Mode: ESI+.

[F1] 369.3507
- INTENSE, above 25% of base peak: 147.118 [C11H15+] 161.133 [C12H17+] 369.352 [C27H45+ precursor]
- MODERATE, 5-25%: 81.072 95.087 [C7H11+] 109.102 [C8H13+] 119.086 [C9H11+] 121.102 [C9H13+] 133.102 [C10H13+] 135.118 [C10H15+] 149.133 [C11H17+] 175.149 [C13H19+ (C14H26 lost)] 189.164 [C14H21+ (C13H24 lost)] 201.164 [C15H21+ (C12H24 lost)] 203.180 [C15H23+ (C12H22 lost)] 215.181 [C16H23+ (C11H22 lost)] 233.227 [C17H29+ (C10H16 lost)] 243.211 [C18H27+ (C9H18 lost)] 257.227 [C19H29+ (C8H16 lost)] 259.243 [C19H31+ (C8H14 lost)] 273.257 [C20H33+ (C7H12 lost)] 287.274 [C21H35+ (C6H10 lost)]
Assignment: Composition C27H45+; not identified further. Class: Steroids and steroid derivatives. Retention 363 s.

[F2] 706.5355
- INTENSE, above 25% of base peak: 184.073 [C5H15NO4P+] 706.531 [C38H77NO8P+ precursor]
- MODERATE, 5-25%: 125.000 [C2H6O4P+] 704.275
- FAINT, below 5%: 86.098 184.851 184.963 185.070 185.168 450.294 468.305 478.325 496.337 523.467 577.516
Assignment: Level 3: PC 30:0 | C38H76NO8P | [M+H]+. Sum composition; the individual chains are not resolved. Retention 366 s.

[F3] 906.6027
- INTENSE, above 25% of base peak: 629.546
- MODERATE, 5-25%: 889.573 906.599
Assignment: PI 38:3, C47H85O13P, [M+NH4]+; phosphatidylinositol by its class-specific fragments. Sum composition; the individual chains are not resolved. Retention 368 s.

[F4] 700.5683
- INTENSE, above 25% of base peak: 264.269 [C18H34N+] 520.508 [C34H66NO2+ (C6H12O6 lost)] 682.559 [C40H76NO7+ (H2O lost)] 700.568 [C40H78NO8+ precursor]
- MODERATE, 5-25%: 282.279 [C18H36NO+] 502.499 [C34H64NO+ (C6H14O7 lost)] 538.519 [C34H68NO3+ (C6H10O5 lost)] 683.476
- FAINT, below 5%: 119.086 252.269 [C17H34N+] 490.498 504.515
Assignment: Fragments are those of a hexosylceramide. Mass fits HexCer 18:1;O2/16:0, C40H77NO8, as [M+H]+. Double-bond positions are not determined. Retention 369 s.

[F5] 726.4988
- INTENSE, above 25% of base peak: 388.262 585.485 [C38H65O4+ (C2H8NO4P lost)]
- MODERATE, 5-25%: 263.255 299.256 339.294 445.270 [C23H42O6P+] 545.518 546.510 [C32H68NO5+ (C8H5O3P lost)] 564.525 681.459
- FAINT, below 5%: 184.072 262.254 [C18H32N+] 269.223 282.280 287.238 534.529 563.515 628.538 667.493 708.546 709.454 724.231
Assignment: Fragments are those of a phosphatidylethanolamine. Mass fits PE 35:4, C40H72NO8P, as [M+H]+. Retention 369 s.

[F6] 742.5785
- INTENSE, above 25% of base peak: 544.508 [C36H66NO2+ (C6H14O7 lost)] 562.518 [C36H68NO3+ (C6H12O6 lost)] 724.569 [C42H78NO8+ (H2O lost)] 742.570
- MODERATE, 5-25%: 262.253 [C18H32N+] 532.507 [C35H66NO2+] 580.528 [C36H70NO4+ (C6H10O5 lost)] 601.508 [C35H69O7+ (C7H11NO2 lost)]
- FAINT, below 5%: 250.253 [C17H32N+] 280.265 300.290 546.525 [C36H68NO2+ (C6H12O7 lost)] 599.501 600.505
Assignment: Likely formula C42H79NO9 ([M+H]+, ion C42H80NO9+). Class: Sphingolipids. Retention 369 s.

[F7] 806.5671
- INTENSE, above 25% of base peak: 184.073 [C5H15NO4P+] 806.560
- MODERATE, 5-25%: 803.981
- FAINT, below 5%: 86.098 125.000 [C2H6O4P+] 166.063 184.850 184.963 185.070 185.168 478.327 496.337 [C24H51NO7P+] 550.327 568.337 623.499
Assignment: Fragments are those of a phosphatidylcholine. Mass fits PC 38:6, C46H80NO8P, as [M+H]+. Retention 375 s.

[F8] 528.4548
- INTENSE, above 25% of base peak: 257.213 [C15H29O3+] 285.243 [C17H33O3+] 311.258 [C19H35O3+] 493.426 [C31H57O4+ (H2O + NH3 lost)] 528.457 [C31H62NO5+ precursor]
- MODERATE, 5-25%: 229.184 283.227 [C17H31O3+] 339.293 [C21H39O3+ (C10H23NO2 lost)] 511.436 [C31H59O5+ (NH3 lost)]
- FAINT, below 5%: 95.088 237.225 265.250 491.868
Assignment: Likely formula C31H58O5 ([M+NH4]+, ion C31H62NO5+). Class: Glycerolipids. Retention 376 s.

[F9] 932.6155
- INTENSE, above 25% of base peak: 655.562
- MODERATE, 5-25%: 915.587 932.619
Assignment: Likely formula C49H87O13P ([M+NH4]+, ion C49H91NO13P+). Class: Glycerophospholipids. Retention 378 s.

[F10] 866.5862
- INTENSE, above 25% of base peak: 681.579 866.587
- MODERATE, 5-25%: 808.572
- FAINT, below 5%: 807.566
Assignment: Fragments are those of a phosphatidylserine. Mass fits PS 42:5, C48H84NO10P, as [M+H]+. Retention 379 s.

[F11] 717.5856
- INTENSE, above 25% of base peak: 184.074 [C5H15NO4P+] 717.584 [C40H82N2O6P+ precursor]
- MODERATE, 5-25%: 576.505
- FAINT, below 5%: 125.000 699.575 [C40H80N2O5P+ (H2O lost)] 715.285
Assignment: sphingomyelin; SM 35:1;O2; C40H81N2O6P; [M+H]+. Retention 382 s.

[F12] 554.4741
- INTENSE, above 25% of base peak: 283.226 [C17H31O3+] 311.257 [C19H35O3+] 519.439 [C33H59O4+ (H2O + NH3 lost)] 554.478 [C33H64NO5+ precursor]
- MODERATE, 5-25%: 257.208 337.273 [C21H37O3+] 537.456 [C33H61O5+ (NH3 lost)]
- FAINT, below 5%: 121.101 135.116
Assignment: Fragments are those of a diacylglycerol. Mass fits DG 14:1_16:1, C33H60O5, as [M+NH4]+. Chain lengths come from the fragments; sn-positions and double-bond positions are open. Retention 386 s.

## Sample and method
Organism or sample type: Mus musculus
Treatment: control diet
Strain: BL6 (C57BL/6J)
Time: 36 weeks of age
Genotype: wild type
Material: sciatic nerve
Method: QTOF positive mode
Study: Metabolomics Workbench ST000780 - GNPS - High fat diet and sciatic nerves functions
